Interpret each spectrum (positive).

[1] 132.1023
86.097 999 C5H12N+ loss of CH2O2
88.000 59
121.016 105
132.100 698 C6H14NO2+ (precursor)
C6H14NO2+; most likely C6H13NO2 as [M+H]+. No structure assigned. Confidence 0.95. Retention time: 722 s.
Candidates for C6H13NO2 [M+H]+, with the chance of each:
0.26 Isoleucine, CCC(C)C(N)C(=O)O
0.05 Leucine, CC(C)CC(N)C(=O)O
0.69 other

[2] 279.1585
107.847 86
148.949 40
149.023 999 C8H5O3+
150.026 109
175.147 51 C13H19+
194.995 30
205.012 61
205.101 81
213.935 99
214.106 43
227.957 53
232.101 73
232.929 53
238.160 66
277.090 61
C16H23O4+; most likely C16H22O4 as [M+H]+. No structure assigned. Confidence 0.91. Retention time: 229 s.
Candidates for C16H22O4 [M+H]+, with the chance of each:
0.12 Dibutyl phthalate, CCCCOC(=O)c1ccccc1C(=O)OCCCC
0.05 Diisobutyl phthalate, CC(C)COC(=O)c1ccccc1C(=O)OCC(C)C
0.03 Octyl hydrogen phthalate, CCCCCCCCOC(=O)c1ccccc1C(=O)O
0.80 other

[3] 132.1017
86.095 999 C5H12N+ loss of CH2O2
90.903 74
100.990 111
113.963 380
129.020 111
132.102 859 C6H14NO2+ (precursor)
C6H14NO2+; most likely C6H13NO2 as [M+H]+. No structure assigned. Confidence 0.92. Retention time: 523 s.
Candidates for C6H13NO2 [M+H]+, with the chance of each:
0.26 Isoleucine, CCC(C)C(N)C(=O)O
0.04 Leucine, CC(C)CC(N)C(=O)O
0.70 other

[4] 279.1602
81.070 68 C6H9+
95.084 76 C7H11+
97.070 63
121.102 76 C9H13+
137.134 71
149.024 999 C8H5O3+
150.024 78
167.035 118 C8H7O4+
167.144 52 C11H19O+
205.078 120
207.056 55
209.968 86
217.191 68
219.208 42
224.934 42
243.216 50
245.228 115
256.915 94
257.977 52
263.239 86
277.215 107
C16H23O4+; most likely C16H22O4 as [M+H]+. No structure assigned. Confidence 0.91. Retention time: 76 s.
Candidates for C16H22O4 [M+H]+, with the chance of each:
0.11 Dibutyl phthalate, CCCCOC(=O)c1ccccc1C(=O)OCCCC
0.03 Diisobutyl phthalate, CC(C)COC(=O)c1ccccc1C(=O)OCC(C)C
0.86 other

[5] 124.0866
83.059 39 C4H7N2+ loss of C2H3N
84.057 56 C3H6N3+ loss of C3H4
113.960 15
124.086 999 C6H10N3+ (precursor)
Composition C6H10N3+; not identified further. Confidence 0.98. Retention time: 574 s.

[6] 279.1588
119.084 78 C9H11+
126.029 91
137.091 72
148.982 72
149.025 999 C8H5O3+
150.032 91
159.008 206
167.039 137
168.035 101
169.935 78
177.126 91 C12H17O+
183.177 69
195.029 69
205.082 75
209.974 78
213.912 52
214.919 75
216.921 78
217.032 62
219.139 85 C14H19O2+ loss of C2H4O2
220.932 55
236.301 101
242.876 59
254.941 101
261.056 42
263.225 78
270.921 82
274.877 101
C16H23O4+; most likely C16H22O4 as [M+H]+. No structure assigned. Likely class: Benzene and substituted derivatives. Confidence 0.93. Retention time: 520 s.
Candidates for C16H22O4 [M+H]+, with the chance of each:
0.13 Dibutyl phthalate, CCCCOC(=O)c1ccccc1C(=O)OCCCC
0.03 Diisobutyl phthalate, CC(C)COC(=O)c1ccccc1C(=O)OCC(C)C
0.84 other

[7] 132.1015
86.096 597 C5H12N+ loss of CH2O2
106.014 123
108.912 53
113.061 76
116.975 73
120.026 165
132.102 999 C6H14NO2+ (precursor)
C6H14NO2+; most likely C6H13NO2 as [M+H]+. No structure assigned. Confidence 0.97. Retention time: 690 s.
Candidates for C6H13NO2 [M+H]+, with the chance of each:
0.14 Isoleucine, CCC(C)C(N)C(=O)O
0.05 Leucine, CC(C)CC(N)C(=O)O
0.81 other

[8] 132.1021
86.096 999 C5H12N+ loss of CH2O2
87.099 127
97.015 118
106.015 159
110.030 145
132.102 640 C6H14NO2+ (precursor)
C6H14NO2+; most likely C6H13NO2 as [M+H]+. No structure assigned. Confidence 0.96. Retention time: 621 s.
Candidates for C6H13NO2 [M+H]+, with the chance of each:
0.26 Leucine, CC(C)CC(N)C(=O)O
0.04 Isoleucine, CCC(C)C(N)C(=O)O
0.70 other

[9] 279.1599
101.059 77 C5H9O2+
121.029 89 C7H5O2+
132.970 109
136.062 109
148.990 89
149.025 999 C8H5O3+
150.026 263
167.033 109 C8H7O4+
175.017 125
205.058 53
205.084 279 C12H13O3+ loss of C4H10O
211.063 93
214.926 105
231.935 117
232.046 113
236.950 93
259.016 101
263.071 57
266.082 113
C16H23O4+; most likely C16H22O4 as [M+H]+. No structure assigned. Confidence 0.90. Retention time: 162 s.
Candidates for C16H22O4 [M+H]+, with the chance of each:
0.11 Dibutyl phthalate, CCCCOC(=O)c1ccccc1C(=O)OCCCC
0.07 Diisobutyl phthalate, CC(C)COC(=O)c1ccccc1C(=O)OCC(C)C
0.82 other

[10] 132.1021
86.097 339 C5H12N+ loss of CH2O2
89.021 76
90.906 79
132.102 999 C6H14NO2+ (precursor)
C6H14NO2+; most likely C6H13NO2 as [M+H]+. No structure assigned. Confidence 0.92. Retention time: 556 s.
Candidates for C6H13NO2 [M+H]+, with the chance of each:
0.26 Isoleucine, CCC(C)C(N)C(=O)O
0.05 Leucine, CC(C)CC(N)C(=O)O
0.69 other

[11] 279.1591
93.061 71
121.029 91 C7H5O2+
143.042 68
148.992 45
149.023 999 C8H5O3+
150.032 91
163.148 78 C12H19+
167.036 71
180.004 74
181.119 65
185.928 61
191.180 100 C14H23+ loss of C2O4
203.106 97 C13H15O2+ loss of C3H8O2
205.018 65
205.084 52 C12H13O3+ loss of C4H10O
211.908 84
213.926 61
230.004 84
231.017 42
240.088 52
245.217 36
250.826 45
250.969 84
262.176 49
263.231 71
272.988 110
C16H23O4+; most likely C16H22O4 as [M+H]+. No structure assigned. Likely class: Benzene and substituted derivatives. Confidence 0.94. Retention time: 394 s.
Candidates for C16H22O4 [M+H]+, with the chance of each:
0.09 Dibutyl phthalate, CCCCOC(=O)c1ccccc1C(=O)OCCCC
0.04 Diisobutyl phthalate, CC(C)COC(=O)c1ccccc1C(=O)OCC(C)C
0.87 other

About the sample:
Acquired on: maXis
Run type: blank
Data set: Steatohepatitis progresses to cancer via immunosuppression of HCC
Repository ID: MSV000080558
